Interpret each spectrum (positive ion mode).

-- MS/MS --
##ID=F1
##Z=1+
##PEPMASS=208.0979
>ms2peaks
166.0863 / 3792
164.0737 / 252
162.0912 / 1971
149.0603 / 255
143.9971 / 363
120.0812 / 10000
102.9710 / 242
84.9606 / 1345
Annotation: Level 2: N-acetylphenylalanine | C11H13NO3 | [M+H]+ | CC(=O)NC(Cc1ccccc1)C(=O)O. tR 964 s.

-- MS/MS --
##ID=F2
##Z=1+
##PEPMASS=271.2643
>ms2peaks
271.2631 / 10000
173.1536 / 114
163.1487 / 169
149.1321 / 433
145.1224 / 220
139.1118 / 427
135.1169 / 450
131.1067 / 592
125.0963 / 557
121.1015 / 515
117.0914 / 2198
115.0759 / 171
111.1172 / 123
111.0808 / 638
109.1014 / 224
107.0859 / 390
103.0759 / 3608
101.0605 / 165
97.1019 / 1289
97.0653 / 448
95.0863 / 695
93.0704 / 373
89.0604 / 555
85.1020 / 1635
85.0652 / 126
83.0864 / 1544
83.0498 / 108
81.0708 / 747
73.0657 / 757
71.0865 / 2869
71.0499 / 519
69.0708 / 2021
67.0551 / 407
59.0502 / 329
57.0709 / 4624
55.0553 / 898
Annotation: C17H35O2+; most likely C17H34O2 as [M+H]+. No structure assigned. (p = 0.99). tR 965 s.
Chance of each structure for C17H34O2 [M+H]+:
- Methyl hexadecanoate, CCCCCCCCCCCCCCCC(=O)OC, p=0.38
- not listed, p=0.62

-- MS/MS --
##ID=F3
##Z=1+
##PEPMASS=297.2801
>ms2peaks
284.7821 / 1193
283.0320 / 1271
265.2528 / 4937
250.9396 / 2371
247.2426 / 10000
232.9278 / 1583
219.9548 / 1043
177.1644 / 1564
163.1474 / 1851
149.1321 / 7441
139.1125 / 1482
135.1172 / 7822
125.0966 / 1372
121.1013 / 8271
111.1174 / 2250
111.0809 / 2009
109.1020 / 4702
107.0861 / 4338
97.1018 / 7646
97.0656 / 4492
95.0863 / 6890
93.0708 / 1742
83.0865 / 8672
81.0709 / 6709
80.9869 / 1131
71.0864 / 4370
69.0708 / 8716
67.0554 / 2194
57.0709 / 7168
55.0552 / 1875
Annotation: The ion is C19H37O2+. (p = 1.00). tR 966 s.

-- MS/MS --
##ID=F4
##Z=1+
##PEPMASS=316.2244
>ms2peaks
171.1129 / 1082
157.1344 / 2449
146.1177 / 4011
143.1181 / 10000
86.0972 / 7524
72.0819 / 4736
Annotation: C15H30N3O4+; most likely C15H29N3O4 as [M+H]+. No structure assigned. (p = 0.97). tR 966 s.

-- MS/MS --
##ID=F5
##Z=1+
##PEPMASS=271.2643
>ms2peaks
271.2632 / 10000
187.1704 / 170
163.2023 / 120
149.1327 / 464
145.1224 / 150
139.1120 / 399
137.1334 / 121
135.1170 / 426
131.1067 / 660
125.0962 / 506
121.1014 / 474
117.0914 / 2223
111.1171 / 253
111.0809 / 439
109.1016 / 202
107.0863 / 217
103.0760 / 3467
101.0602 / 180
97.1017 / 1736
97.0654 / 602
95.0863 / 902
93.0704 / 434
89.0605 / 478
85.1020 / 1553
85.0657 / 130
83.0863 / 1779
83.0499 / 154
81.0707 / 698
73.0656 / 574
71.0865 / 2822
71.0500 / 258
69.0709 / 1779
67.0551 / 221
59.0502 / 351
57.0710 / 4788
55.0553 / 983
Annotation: Peaks explained: 103.0760 C5H11O2+, 57.0710 C4H9+. C17H35O2+; most likely C17H34O2 as [M+H]+. No structure assigned. (p = 0.99). tR 967 s.
Chance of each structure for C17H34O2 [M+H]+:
- Methyl hexadecanoate, CCCCCCCCCCCCCCCC(=O)OC, p=0.38
- not listed, p=0.62

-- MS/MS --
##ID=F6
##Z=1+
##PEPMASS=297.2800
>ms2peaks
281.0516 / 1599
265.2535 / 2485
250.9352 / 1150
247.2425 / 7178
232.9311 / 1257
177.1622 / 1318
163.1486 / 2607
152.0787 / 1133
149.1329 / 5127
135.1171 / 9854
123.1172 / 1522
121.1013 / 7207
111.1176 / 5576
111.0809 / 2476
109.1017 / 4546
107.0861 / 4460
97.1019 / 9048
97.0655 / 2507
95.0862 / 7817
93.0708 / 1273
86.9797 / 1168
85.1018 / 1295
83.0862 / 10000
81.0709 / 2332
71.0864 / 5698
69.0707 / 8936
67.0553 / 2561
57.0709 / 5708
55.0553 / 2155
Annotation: The ion is C19H37O2+. (p = 1.00). tR 967 s.

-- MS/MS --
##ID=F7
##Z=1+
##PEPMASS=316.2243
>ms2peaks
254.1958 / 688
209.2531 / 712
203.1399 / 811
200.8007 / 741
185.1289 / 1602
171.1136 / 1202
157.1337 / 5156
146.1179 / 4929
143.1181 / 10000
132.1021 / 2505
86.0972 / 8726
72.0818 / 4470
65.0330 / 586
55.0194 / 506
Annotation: C15H30N3O4+; most likely C15H29N3O4 as [M+H]+. No structure assigned. (p = 0.95). tR 967 s.

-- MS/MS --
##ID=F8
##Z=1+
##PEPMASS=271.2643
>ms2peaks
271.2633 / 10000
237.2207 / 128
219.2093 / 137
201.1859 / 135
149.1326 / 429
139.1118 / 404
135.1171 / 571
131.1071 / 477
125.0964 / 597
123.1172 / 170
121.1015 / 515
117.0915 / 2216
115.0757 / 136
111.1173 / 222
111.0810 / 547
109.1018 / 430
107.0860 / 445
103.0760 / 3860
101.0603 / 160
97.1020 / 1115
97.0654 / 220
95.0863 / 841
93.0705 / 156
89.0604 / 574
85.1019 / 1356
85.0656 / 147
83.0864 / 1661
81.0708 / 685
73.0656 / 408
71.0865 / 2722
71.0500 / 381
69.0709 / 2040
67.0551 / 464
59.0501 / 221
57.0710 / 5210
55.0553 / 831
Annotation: C17H35O2+; most likely C17H34O2 as [M+H]+. No structure assigned. (p = 0.99). tR 968 s.
Chance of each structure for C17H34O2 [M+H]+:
- Methyl hexadecanoate, CCCCCCCCCCCCCCCC(=O)OC, p=0.38
- not listed, p=0.62

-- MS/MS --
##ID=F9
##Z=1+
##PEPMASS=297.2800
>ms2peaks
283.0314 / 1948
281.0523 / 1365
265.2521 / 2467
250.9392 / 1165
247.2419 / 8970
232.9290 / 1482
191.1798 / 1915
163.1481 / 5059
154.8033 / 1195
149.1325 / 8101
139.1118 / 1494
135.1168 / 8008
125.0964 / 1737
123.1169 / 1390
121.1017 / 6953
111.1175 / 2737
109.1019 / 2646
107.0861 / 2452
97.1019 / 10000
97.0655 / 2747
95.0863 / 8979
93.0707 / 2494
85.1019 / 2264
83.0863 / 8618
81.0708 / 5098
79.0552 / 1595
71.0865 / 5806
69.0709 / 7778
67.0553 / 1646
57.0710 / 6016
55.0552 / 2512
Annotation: The ion is C19H37O2+. (p = 1.00). tR 969 s.

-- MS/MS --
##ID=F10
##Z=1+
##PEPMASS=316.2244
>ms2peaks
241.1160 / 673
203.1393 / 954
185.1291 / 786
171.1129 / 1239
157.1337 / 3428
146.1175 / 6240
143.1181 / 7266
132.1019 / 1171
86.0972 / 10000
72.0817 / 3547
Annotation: Fragment formulas: 171.1129 C8H15N2O2+, 157.1337 C8H17N2O+, 146.1175 C7H16NO2+, 143.1181 C7H15N2O+, 86.0972 C5H12N+, 72.0817 C4H10N+. C15H30N3O4+; most likely C15H29N3O4 as [M+H]+. No structure assigned. (p = 0.97). tR 969 s.

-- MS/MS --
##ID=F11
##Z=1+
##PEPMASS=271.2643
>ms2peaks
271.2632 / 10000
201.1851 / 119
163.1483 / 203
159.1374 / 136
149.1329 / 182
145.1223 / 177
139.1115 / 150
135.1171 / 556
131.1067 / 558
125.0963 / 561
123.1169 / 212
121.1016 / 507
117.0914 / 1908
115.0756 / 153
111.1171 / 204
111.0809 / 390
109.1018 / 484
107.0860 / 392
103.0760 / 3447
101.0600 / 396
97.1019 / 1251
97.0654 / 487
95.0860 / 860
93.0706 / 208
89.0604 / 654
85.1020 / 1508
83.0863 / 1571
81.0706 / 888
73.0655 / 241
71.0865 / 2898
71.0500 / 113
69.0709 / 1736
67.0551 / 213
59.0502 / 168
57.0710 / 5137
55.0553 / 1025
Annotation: Main product ions: 117.0914 C6H13O2+, 103.0760 C5H11O2+, 71.0865 C5H11+, 57.0710 C4H9+. C17H35O2+; most likely C17H34O2 as [M+H]+. No structure assigned. (p = 0.99). tR 970 s.
Chance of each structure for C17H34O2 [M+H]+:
- Methyl hexadecanoate, CCCCCCCCCCCCCCCC(=O)OC, p=0.38
- not listed, p=0.62

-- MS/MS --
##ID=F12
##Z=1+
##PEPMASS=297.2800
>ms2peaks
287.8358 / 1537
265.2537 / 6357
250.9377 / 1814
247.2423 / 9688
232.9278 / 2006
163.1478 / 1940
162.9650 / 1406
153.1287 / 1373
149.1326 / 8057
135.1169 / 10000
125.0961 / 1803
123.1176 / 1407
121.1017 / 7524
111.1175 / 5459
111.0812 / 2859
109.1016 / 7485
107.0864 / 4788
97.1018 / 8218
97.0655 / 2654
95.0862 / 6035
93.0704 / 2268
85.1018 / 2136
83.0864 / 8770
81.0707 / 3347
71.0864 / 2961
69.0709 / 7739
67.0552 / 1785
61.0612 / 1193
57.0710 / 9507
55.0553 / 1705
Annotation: Main product ions: 135.1169 C10H15+, 57.0710 C4H9+. The ion is C19H37O2+. (p = 1.00). tR 970 s.

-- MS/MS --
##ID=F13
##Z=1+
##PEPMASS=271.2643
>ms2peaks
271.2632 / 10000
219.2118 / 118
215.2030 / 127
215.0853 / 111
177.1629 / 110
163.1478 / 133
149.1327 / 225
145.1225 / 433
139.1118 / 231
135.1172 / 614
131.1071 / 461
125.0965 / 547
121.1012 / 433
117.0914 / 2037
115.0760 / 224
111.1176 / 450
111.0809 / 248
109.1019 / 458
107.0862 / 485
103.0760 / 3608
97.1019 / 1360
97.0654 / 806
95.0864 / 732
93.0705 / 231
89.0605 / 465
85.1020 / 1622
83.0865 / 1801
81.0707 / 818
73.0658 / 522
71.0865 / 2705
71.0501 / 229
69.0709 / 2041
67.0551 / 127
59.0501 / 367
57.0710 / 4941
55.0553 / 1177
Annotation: Fragment formulas: 103.0760 C5H11O2+, 71.0865 C5H11+, 69.0709 C5H9+, 57.0710 C4H9+. C17H35O2+; most likely C17H34O2 as [M+H]+. No structure assigned. (p = 0.99). tR 971 s.
Chance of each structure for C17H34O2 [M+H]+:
- Methyl hexadecanoate, CCCCCCCCCCCCCCCC(=O)OC, p=0.38
- not listed, p=0.62

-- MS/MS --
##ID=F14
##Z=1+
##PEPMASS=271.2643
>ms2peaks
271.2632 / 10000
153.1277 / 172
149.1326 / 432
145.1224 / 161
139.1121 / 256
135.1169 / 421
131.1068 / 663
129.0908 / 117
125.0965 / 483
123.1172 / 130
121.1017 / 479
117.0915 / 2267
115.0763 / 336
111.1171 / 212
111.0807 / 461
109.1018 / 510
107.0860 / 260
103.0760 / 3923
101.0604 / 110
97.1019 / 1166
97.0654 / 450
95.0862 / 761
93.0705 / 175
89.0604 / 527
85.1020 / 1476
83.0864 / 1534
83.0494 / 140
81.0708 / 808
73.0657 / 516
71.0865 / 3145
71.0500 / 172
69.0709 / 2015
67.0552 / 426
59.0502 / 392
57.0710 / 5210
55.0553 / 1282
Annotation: C17H35O2+; most likely C17H34O2 as [M+H]+. No structure assigned. (p = 0.99). tR 973 s.
Chance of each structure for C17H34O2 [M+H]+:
- Methyl hexadecanoate, CCCCCCCCCCCCCCCC(=O)OC, p=0.38
- not listed, p=0.62

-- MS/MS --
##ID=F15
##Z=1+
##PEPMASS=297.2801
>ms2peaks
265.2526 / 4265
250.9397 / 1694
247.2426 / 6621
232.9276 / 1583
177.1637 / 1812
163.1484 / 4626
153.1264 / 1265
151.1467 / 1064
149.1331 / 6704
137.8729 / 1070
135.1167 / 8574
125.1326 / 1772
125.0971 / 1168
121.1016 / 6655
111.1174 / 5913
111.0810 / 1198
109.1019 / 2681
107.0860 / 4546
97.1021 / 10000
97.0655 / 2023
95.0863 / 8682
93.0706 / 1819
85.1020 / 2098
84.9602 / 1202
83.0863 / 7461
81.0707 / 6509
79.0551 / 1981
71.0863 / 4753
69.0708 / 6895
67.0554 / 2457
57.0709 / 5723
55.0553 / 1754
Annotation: The ion is C19H37O2+. (p = 1.00). tR 975 s.

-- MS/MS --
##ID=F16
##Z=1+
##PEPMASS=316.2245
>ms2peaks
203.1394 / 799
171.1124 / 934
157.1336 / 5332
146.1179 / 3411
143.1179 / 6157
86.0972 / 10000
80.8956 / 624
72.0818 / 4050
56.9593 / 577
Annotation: C15H30N3O4+; most likely C15H29N3O4 as [M+H]+. No structure assigned. (p = 0.95). tR 975 s.

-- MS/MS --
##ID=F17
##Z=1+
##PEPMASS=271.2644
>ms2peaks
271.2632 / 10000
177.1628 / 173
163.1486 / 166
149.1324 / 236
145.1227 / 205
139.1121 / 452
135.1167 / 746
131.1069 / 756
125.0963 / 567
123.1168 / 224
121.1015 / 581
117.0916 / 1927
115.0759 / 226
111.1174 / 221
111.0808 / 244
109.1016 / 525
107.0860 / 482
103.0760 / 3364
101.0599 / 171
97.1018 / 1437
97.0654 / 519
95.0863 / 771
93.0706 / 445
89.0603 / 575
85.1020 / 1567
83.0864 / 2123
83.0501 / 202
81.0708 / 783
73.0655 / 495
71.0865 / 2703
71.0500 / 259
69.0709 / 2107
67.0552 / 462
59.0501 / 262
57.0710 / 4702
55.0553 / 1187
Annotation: Main product ions: 103.0760 C5H11O2+, 83.0864 C6H11+, 71.0865 C5H11+, 57.0710 C4H9+. C17H35O2+; most likely C17H34O2 as [M+H]+. No structure assigned. Likely class: Fatty Acyls. (p = 0.99). tR 976 s.
Chance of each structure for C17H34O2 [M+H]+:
- Methyl hexadecanoate, CCCCCCCCCCCCCCCC(=O)OC, p=0.38
- not listed, p=0.62

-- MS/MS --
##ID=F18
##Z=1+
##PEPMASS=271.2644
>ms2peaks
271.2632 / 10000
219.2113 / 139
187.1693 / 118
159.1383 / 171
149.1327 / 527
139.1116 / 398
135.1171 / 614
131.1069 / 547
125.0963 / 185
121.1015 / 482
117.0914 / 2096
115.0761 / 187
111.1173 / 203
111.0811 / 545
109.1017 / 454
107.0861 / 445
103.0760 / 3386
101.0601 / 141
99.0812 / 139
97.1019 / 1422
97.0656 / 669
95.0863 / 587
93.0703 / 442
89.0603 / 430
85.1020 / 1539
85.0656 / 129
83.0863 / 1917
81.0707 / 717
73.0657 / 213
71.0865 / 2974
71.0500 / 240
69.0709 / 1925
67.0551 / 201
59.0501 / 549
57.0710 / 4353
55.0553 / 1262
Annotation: Peaks explained: 117.0914 C6H13O2+, 103.0760 C5H11O2+, 71.0865 C5H11+, 57.0710 C4H9+. C17H35O2+; most likely C17H34O2 as [M+H]+. No structure assigned. Likely class: Fatty Acyls. (p = 0.99). tR 977 s.
Chance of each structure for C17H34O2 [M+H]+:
- Methyl hexadecanoate, CCCCCCCCCCCCCCCC(=O)OC, p=0.38
- not listed, p=0.62

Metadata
Organism or sample type: Streptomyces coelicolor
Acquired on: Diones UltiMate 3000
Preparation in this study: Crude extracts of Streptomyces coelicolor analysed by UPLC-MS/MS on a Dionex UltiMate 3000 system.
Project: Streptomyces data August 2019
